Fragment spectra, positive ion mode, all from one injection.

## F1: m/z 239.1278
59.0497 46 C3H7O+
73.0287 8 C3H5O2+
89.0599 68 C4H9O2+
105.0336 100 C7H5O+
106.0369 7
133.0861 25 C6H13O3+
163.0756 85 C10H11O2+
164.0790 8
195.1227 23
Annotation: Ion C13H19O4+, likely [M+H]+ of C13H18O4; structure open. Retention time: 0.1 min.
Structure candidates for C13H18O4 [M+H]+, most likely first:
- 2-[2-(2-methoxyethoxy)ethoxy]-1-phenylethanone, COCCOCCOCC(=O)c1ccccc1 (14%)
- 1-(2-hydroxypropoxy)propan-2-yl benzoate, CC(O)COCC(C)OC(=O)c1ccccc1 (9%)
- not listed (77%)

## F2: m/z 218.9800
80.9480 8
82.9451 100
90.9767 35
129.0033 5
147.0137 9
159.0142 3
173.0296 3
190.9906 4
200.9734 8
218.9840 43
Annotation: No confident match or formula. Retention time: 0.2 min.

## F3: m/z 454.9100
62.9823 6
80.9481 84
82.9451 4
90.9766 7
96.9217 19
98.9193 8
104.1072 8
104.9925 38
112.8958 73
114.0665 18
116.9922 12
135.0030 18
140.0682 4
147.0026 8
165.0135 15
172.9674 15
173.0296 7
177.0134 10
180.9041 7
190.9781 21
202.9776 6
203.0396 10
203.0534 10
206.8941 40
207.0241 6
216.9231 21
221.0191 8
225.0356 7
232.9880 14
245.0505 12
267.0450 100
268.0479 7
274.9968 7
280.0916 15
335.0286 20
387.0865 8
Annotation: Unassigned. Retention time: 0.3 min.

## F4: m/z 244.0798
70.0655 3
83.0606 5
104.1071 15 C5H14NO+
112.0506 14
203.0527 100 C6H12NaO6+
204.0563 7
244.0794 15 precursor
Annotation: Ion C8H15NNaO6+, likely [M+Na]+ of C8H15NO6; structure open. Likely class: Organooxygen compounds. Retention time: 0.3 min.
Structure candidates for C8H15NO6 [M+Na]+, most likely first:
- N-acetylglucosamine, CC(=O)NC1C(O)OC(CO)C(O)C1O (6%)
- N#CCC(O)C(O)C(O)C(O)C(O)CO (in silico) (5%)
- N-Acetyl-D-Mannosamine, CC(=O)NC(C=O)C(O)C(O)C(O)CO (4%)
- 2-ethanimidoyl-6-(hydroxymethyl)oxane-2,3,4,5-tetrol, CC(=N)C1(O)OC(CO)C(O)C(O)C1O (3%)
- not listed (82%)

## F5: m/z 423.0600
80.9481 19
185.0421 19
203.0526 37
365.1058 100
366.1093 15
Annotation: No annotation. Retention time: 0.3 min.

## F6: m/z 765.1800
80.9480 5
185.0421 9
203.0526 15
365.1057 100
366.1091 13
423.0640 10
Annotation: Unknown. Retention time: 0.3 min.

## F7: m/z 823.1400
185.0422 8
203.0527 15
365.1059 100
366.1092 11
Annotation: Unassigned. Retention time: 0.3 min.

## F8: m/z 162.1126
55.0184 3 C3H3O+
57.0340 3 C3H5O+
60.0449 1
60.0813 18 C3H10N+
61.0289 2 C2H5O2+
69.0339 10 C4H5O+
70.0655 2 C4H8N+
73.0287 2 C3H5O2+
81.0337 1 C5H5O+
84.9599 1
85.0286 22 C4H5O2+
87.0442 1 C4H7O2+
97.0285 4
98.0601 1 C5H8NO+
99.0441 2 C5H7O2+
101.0234 2
102.0914 6 C5H12NO+
103.0390 23 C4H7O3+
104.0424 1
105.0336 8
119.0178 1
127.0390 4
162.1126 100 precursor
Annotation: Ion formula C7H16NO3+; adduct and structure open. Retention time: 0.3 min.

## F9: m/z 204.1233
60.0813 18 C3H10N+ protonated trimethylamine
85.0286 100 C4H5O2+ acylcarnitine marker
86.0319 4
100.0757 4
144.1021 4 C7H14NO2+
145.0497 18 C6H9O4+ (*CC(CC(=O)O)OC(C)=O)
204.1232 47 precursor
Annotation: Level 2: Acetylcarnitine | C9H18NO4 | [M]+ | CC(=O)OC(CC(=O)O)C[N+](C)(C)C. Class: Lipids and lipid-like molecules / Fatty Acyls. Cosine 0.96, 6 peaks. Retention time: 0.3 min.

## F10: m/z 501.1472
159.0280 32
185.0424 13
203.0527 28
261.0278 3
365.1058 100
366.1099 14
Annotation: Unassigned. Retention time: 0.4 min.

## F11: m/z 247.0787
56.9653 4
60.0813 10
69.0340 4 C4H5O+
84.0445 4
85.0286 100 C4H5O2+
86.0602 10
86.0965 4
87.0441 10 C4H7O2+
89.0235 8 C3H5O3+
97.0286 7 C5H5O2+
98.0602 6
100.0757 6
102.0550 5
103.0390 17 C4H7O3+
113.0348 7
114.0381 4
114.0550 4
128.0707 5
130.0863 5
142.0865 32
145.0490 7 C6H9O4+
156.9815 4
174.9916 21
182.0814 5
189.0760 15 C8H13O5+
193.0022 14
194.0810 9
202.1071 6
205.0026 4
207.0085 5
212.0917 5
215.0524 7 C7H12NaO6+
228.1230 5
230.1017 7
230.1379 9
247.0787 72 precursor
Annotation: Ion C8H16NaO7+, likely [M+Na]+ of C8H16O7; structure open. Retention time: 0.4 min.
Structure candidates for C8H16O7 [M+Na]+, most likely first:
- 2-(1,2-dihydroxyethyl)-6-methoxyoxane-3,4,5-triol, COC1OC(C(O)CO)C(O)C(O)C1O (10%)
- 2-(hydroxymethyl)-2,6-dimethoxyoxane-3,4,5-triol, COC1OC(CO)(OC)C(O)C(O)C1O (7%)
- not listed (83%)

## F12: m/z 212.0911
70.0655 43 C4H8N+
87.0442 43 C4H7O2+
105.0336 59 C7H5O+
106.0368 6
112.0870 34
125.0711 3
126.0550 60 C6H8NO2+
127.0586 4
149.0599 100 C9H9O2+
150.0634 13
194.0811 9 C10H12NO3+
195.1130 6
212.0918 55 precursor
Annotation: Ion formula C10H14NO4+; adduct and structure open. Likely class: Pyridines and derivatives. Retention time: 0.4 min.
Structure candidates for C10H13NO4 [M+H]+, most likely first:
- 4-(3-hydroxy-2-methyl-4-oxo-1-pyridinyl)butanoic acid, Cc1c(O)c(=O)ccn1CCCC(=O)O (27%)
- not listed (73%)

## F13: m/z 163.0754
84.9598 21
85.0286 4 C4H5O2+
102.9704 3
105.0336 100 C7H5O+
106.0369 8
139.9822 6
163.0754 31 precursor
Annotation: Ion formula C10H11O2+; adduct and structure open. Retention time: 0.4 min.
Structure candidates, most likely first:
- Benzoylacetone, CC(=O)CC(=O)c1ccccc1 as [M+H]+ (26%)
- 3-hydroxypropyl benzoate, O=C(OCCCO)c1ccccc1 as [M+H-H2O]+ (6%)
- Allyl benzoate, C=CCOC(=O)c1ccccc1 as [M+H]+ (6%)
- CC(C)C(=O)c1ccc(O)c(O)c1 as [M+H-H2O]+ (4%)
- not listed (58%)

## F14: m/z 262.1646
60.0812 11 C3H10N+
84.9598 3
85.0285 100 C4H5O2+
87.0441 9 C4H7O2+
99.0437 4
101.0597 4 C5H9O2+
103.0389 3
104.1070 8 C5H14NO+
145.0499 18 C6H9O4+
185.0810 4
217.0388 3
230.0821 3
237.9077 4
262.1649 88 precursor
Annotation: CAR 5:0;O, C12H23NO5, [M+H]+; acylcarnitine by its class-specific fragments. Retention time: 0.4 min.

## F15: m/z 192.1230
56.9654 12
59.0496 12 C3H7O+
69.0340 4
69.0703 8 C5H9+
83.0493 4 C5H7O+
85.0288 7 C4H5O2+
85.0398 15
86.0602 100
87.0442 88 C4H7O2+
89.0598 21 C4H9O2+
93.0696 5 C7H9+
95.0856 4
97.0650 25 C6H9O+
99.0439 7 C5H7O2+
101.0600 10 C5H9O2+
103.0391 12 C4H7O3+
111.0442 10 C6H7O2+
111.0805 32 C7H11O+
115.0753 28 C6H11O2+
116.9660 8
127.0754 7 C7H11O2+
129.0546 40 C6H9O3+
133.0649 4
139.0755 81 C8H11O2+
139.9821 10
140.0789 10
147.0326 4
155.0018 7
157.0497 7
157.0861 91 C8H13O3+
158.0895 9
161.0602 7
167.9770 18
173.0124 56
175.0973 31 C8H15O4+
192.1221 7 precursor
Annotation: Ion formula C8H18NO4+; adduct and structure open. Retention time: 0.5 min.

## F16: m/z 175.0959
55.0184 13 C3H3O+
55.0548 8 C4H7+
56.9654 9
59.0497 11 C3H7O+
61.0401 22
69.0339 13 C4H5O+
69.0702 31 C5H9+
71.0494 15 C4H7O+
73.0287 12 C3H5O2+
74.0605 7
81.0337 9 C5H5O+
83.0493 11 C5H7O+
83.0857 19 C6H11+
85.0287 11 C4H5O2+
86.0966 8
87.0442 69 C4H7O2+
93.0700 14 C7H9+
97.0076 17
97.0649 93 C6H9O+
99.0441 21 C5H7O2+
101.0598 29 C5H9O2+
106.9920 40
111.0442 24 C6H7O2+
111.0805 73 C7H11O+
114.0914 24
115.0754 100 C6H11O2+
119.0701 13 C5H11O3+
125.0026 92
127.0752 19 C7H11O2+
129.0548 36 C6H9O3+
129.0910 24 C7H13O2+
139.0755 100 C8H11O2+
140.0789 9
157.0861 55 C8H13O3+
157.0976 11
158.0029 28
Annotation: Best ion formula, uncertain: C8H15O4+. Retention time: 0.5 min.

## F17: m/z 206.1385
58.0656 14 C3H8N+
69.0702 4
71.0495 10 C4H7O+
74.0239 12 C2H4NO2+
76.0759 100 C3H10NO+
77.0792 3
81.0700 4 C6H9+
83.0493 3
85.0648 5 C5H9O+
95.0493 6 C6H7O+
101.0597 4
102.0550 26 C4H8NO2+
103.0754 5 C5H11O2+
105.0334 8 C7H5O+
111.0802 6 C7H11O+
113.0596 12 C6H9O2+
125.0597 11 C7H9O2+
137.0458 26
153.0907 8 C9H13O2+
163.9403 5
170.1177 17 C9H16NO2+
171.0652 19
171.1009 3
188.1280 34 C9H18NO3+
189.1307 3
197.0127 3
206.1387 71 precursor
Annotation: Ion formula C9H20NO4+; adduct and structure open. Retention time: 0.6 min.

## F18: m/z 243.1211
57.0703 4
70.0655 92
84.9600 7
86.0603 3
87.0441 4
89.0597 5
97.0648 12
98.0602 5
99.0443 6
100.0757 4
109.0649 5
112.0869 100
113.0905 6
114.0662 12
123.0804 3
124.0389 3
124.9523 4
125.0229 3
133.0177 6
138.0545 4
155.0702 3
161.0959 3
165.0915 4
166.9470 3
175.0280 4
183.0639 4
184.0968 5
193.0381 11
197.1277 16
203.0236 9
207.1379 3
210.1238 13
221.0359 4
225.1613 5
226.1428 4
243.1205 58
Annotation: Unassigned. Retention time: 0.7 min.

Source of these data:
Organism: Homo sapiens
Mass spectrometer: Q Exactive
Sample metadata: time: day 7; material: oral cavity swab; method: C18 reverse phase, positive ESI, Q Exactive; extract: ethanol-water (9:1)
